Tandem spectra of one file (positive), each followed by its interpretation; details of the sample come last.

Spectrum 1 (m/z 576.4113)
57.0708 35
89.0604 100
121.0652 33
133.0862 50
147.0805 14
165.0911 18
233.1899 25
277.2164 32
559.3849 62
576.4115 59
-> The ion is C30H58NO9+. Eluted at 66 s.
Peak formulas, by exact mass: m/z 57.0708 C4H9+; m/z 89.0604 C4H9O2+; m/z 121.0652 C8H9O+; m/z 133.0862 C6H13O3+; m/z 147.0805 C10H11O+; m/z 165.0911 C10H13O2+; m/z 233.1899 C16H25O+; m/z 277.2164 C18H29O2+; m/z 559.3849 C30H55O9+ (loss of NH3); m/z 576.4115 C30H58NO9+ precursor

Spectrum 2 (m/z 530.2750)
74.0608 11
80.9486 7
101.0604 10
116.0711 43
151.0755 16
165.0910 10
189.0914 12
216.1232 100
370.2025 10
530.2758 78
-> C29H40NO8+; most likely C29H40NO8 as [M]+. No structure assigned. Likely class: Isoquinolines and derivatives. Eluted at 42 s.
Peak formulas, by exact mass: m/z 74.0608 C3H8NO+; m/z 101.0604 C5H9O2+; m/z 116.0711 C5H10NO2+; m/z 151.0755 C9H11O2+; m/z 165.0910 C10H13O2+; m/z 189.0914 C12H13O2+; m/z 216.1232 C10H18NO4+; m/z 370.2025 C22H28NO4+ (loss of C7H12O4); m/z 530.2758 C29H40NO8+ precursor

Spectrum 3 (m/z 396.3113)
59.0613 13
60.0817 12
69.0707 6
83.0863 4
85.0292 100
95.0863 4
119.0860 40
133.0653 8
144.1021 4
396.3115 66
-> The ion is C23H42NO4+. Likely class: Fatty Acyls. Eluted at 60 s.
Peak formulas, by exact mass: m/z 60.0817 C3H10N+; m/z 69.0707 C5H9+; m/z 85.0292 C4H5O2+; m/z 119.0860 C9H11+; m/z 133.0653 C9H9O+; m/z 396.3115 C23H42NO4+ precursor

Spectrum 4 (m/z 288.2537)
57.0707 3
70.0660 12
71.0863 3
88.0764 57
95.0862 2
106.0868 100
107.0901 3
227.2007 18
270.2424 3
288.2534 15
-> [M+H]+ of Lauryl diethanolamide (C16H33NO3); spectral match. CCCCCCCCCCCC(=O)N(CCO)CCO Chain, branch and double-bond positions are not determined. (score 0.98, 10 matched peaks). Eluted at 63 s.
Peak formulas, by exact mass: m/z 57.0707 C4H9+; m/z 70.0660 C4H8N+; m/z 71.0863 C5H11+; m/z 88.0764 C4H10NO+; m/z 95.0862 C7H11+ (loss of C9H23NO3); m/z 106.0868 C4H12NO2+ (loss of C12H22O); m/z 227.2007 C14H27O2+ (loss of C2H7NO); m/z 270.2424 C16H32NO2+ (loss of H2O); m/z 288.2534 C16H34NO3+ precursor

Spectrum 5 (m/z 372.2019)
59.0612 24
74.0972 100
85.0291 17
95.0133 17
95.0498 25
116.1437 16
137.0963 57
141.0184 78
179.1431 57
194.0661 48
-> The ion is C18H30NO7+. Eluted at 46 s.
Peak formulas, by exact mass: m/z 85.0291 C4H5O2+; m/z 95.0133 C5H3O2+; m/z 95.0498 C6H7O+; m/z 137.0963 C9H13O+; m/z 141.0184 C6H5O4+; m/z 179.1431 C12H19O+ (loss of C6H11NO6); m/z 194.0661 C6H12NO6+ (loss of C12H18O)

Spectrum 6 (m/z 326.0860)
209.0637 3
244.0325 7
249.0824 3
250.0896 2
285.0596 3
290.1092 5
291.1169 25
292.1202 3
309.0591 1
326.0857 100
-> Midazolam, C18H13ClFN3, [M+H]+, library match (level 2). SMILES Cc1ncc2n1-c1ccc(Cl)cc1C(c1ccccc1F)=NC2. Eluted at 51 s.
Peak formulas, by exact mass: m/z 209.0637 C14H8FN+•; m/z 244.0325 C14H8ClFN+ (loss of C4H6N2); m/z 249.0824 C16H10FN2+ (loss of C2H4ClN); m/z 285.0596 C16H11ClFN2+ (loss of C2H3N); m/z 290.1092 C18H13FN3+ (loss of HCl); m/z 291.1169 C18H14FN3+•; m/z 309.0591 C18H11ClFN2+ (loss of NH3); m/z 326.0857 C18H14ClFN3+ precursor

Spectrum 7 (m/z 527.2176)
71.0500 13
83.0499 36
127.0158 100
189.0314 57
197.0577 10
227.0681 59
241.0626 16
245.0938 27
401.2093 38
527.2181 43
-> C22H41O10P2+; most likely C22H40O10P2 as [M+H]+. No structure assigned. Eluted at 53 s.
Peak formulas, by exact mass: m/z 71.0500 C4H7O+; m/z 83.0499 C5H7O+; m/z 127.0158 C2H8O4P+; m/z 189.0314 C7H10O4P+; m/z 197.0577 C6H14O5P+; m/z 227.0681 C7H16O6P+; m/z 241.0626 C11H14O4P+; m/z 245.0938 C11H18O4P+; m/z 401.2093 C20H34O6P+ (loss of C2H7O4P); m/z 527.2181 C22H41O10P2+ precursor
Structure candidates for C22H40O10P2 [M+H]+, most likely first: COP(=O)(OC)OCC(CO)(CO)COP(=O)(OC)Oc1ccc(C(C)(C)C)cc1C(C)(C)C (in silico), p=0.13; COP(=O)(OC)OCC(CO)(CO)COP(=O)(OC)Oc1c(C(C)(C)C)cccc1C(C)(C)C (in silico), p=0.04; something else, p=0.83

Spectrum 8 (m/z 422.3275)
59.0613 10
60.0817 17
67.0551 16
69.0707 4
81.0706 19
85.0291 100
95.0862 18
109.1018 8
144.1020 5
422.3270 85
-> The ion is C25H44NO4+. Likely class: Fatty Acyls. Eluted at 65 s.
Peak formulas, by exact mass: m/z 60.0817 C3H10N+; m/z 67.0551 C5H7+; m/z 69.0707 C5H9+; m/z 81.0706 C6H9+; m/z 85.0291 C4H5O2+; m/z 95.0862 C7H11+; m/z 109.1018 C8H13+; m/z 144.1020 C7H14NO2+; m/z 422.3270 C25H44NO4+ precursor

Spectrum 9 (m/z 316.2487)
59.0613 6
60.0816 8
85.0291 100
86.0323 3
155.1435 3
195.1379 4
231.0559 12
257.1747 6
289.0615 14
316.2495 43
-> [M+H]+ of CAR 10:0, C17H33NO4 (rule-based lipid annotation). Eluted at 50 s.
Peak formulas, by exact mass: m/z 60.0816 C3H10N+; m/z 85.0291 C4H5O2+; m/z 257.1747 C14H25O4+ (loss of C3H9N); m/z 316.2495 C17H34NO4+ precursor

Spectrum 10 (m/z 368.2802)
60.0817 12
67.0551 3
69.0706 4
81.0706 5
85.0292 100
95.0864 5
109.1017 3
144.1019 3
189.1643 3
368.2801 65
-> The ion is C21H38NO4+. Likely class: Fatty Acyls. Eluted at 53 s.
Peak formulas, by exact mass: m/z 60.0817 C3H10N+; m/z 81.0706 C6H9+; m/z 85.0292 C4H5O2+; m/z 95.0864 C7H11+; m/z 368.2801 C21H38NO4+ precursor

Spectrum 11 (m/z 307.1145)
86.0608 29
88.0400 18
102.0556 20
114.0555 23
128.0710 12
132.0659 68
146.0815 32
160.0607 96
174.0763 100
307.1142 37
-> C11H19N2O8+; most likely C11H18N2O8 as [M+H]+. No structure assigned. Eluted at 49 s.
Peak formulas, by exact mass: m/z 86.0608 C4H8NO+; m/z 88.0400 C3H6NO2+; m/z 102.0556 C4H8NO2+; m/z 114.0555 C5H8NO2+ (loss of C6H11NO6); m/z 128.0710 C6H10NO2+ (loss of C5H9NO6); m/z 132.0659 C5H10NO3+ (loss of C6H9NO5); m/z 146.0815 C6H12NO3+ (loss of C5H7NO5); m/z 160.0607 C6H10NO4+ (loss of C5H9NO4); m/z 174.0763 C7H12NO4+ (loss of C4H7NO4); m/z 307.1142 C11H19N2O8+ precursor
Structure candidates for C11H18N2O8 [M+H]+, most likely first: CC(C(=O)O)N(CCN(CC(=O)O)CC(=O)O)CC(=O)O, p=0.14; COC(=O)CN(CCN(CC(=O)O)CC(=O)O)CC(=O)O (in silico), p=0.04; CC(CN(CC(=O)O)CC(=O)O)N(CC(=O)O)CC(=O)O, p=0.03; something else, p=0.79

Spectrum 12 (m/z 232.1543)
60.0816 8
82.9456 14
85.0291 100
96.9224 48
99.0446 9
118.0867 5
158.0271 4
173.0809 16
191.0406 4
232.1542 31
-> CAR 4:0, C11H21NO4, [M+H]+; acylcarnitine by its class-specific fragments. Eluted at 43 s.
Peak formulas, by exact mass: m/z 60.0816 C3H10N+ (loss of C8H12O4); m/z 85.0291 C4H5O2+ (loss of C7H17NO2); m/z 99.0446 C5H7O2+ (loss of C6H15NO2); m/z 118.0867 C5H12NO2+ (loss of C6H10O2); m/z 173.0809 C8H13O4+ (loss of C3H9N); m/z 232.1542 C11H22NO4+ precursor

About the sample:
Organism or sample type: Homo sapiens
Extract: chloroform/methanol (2:1)
Material: plasma
Data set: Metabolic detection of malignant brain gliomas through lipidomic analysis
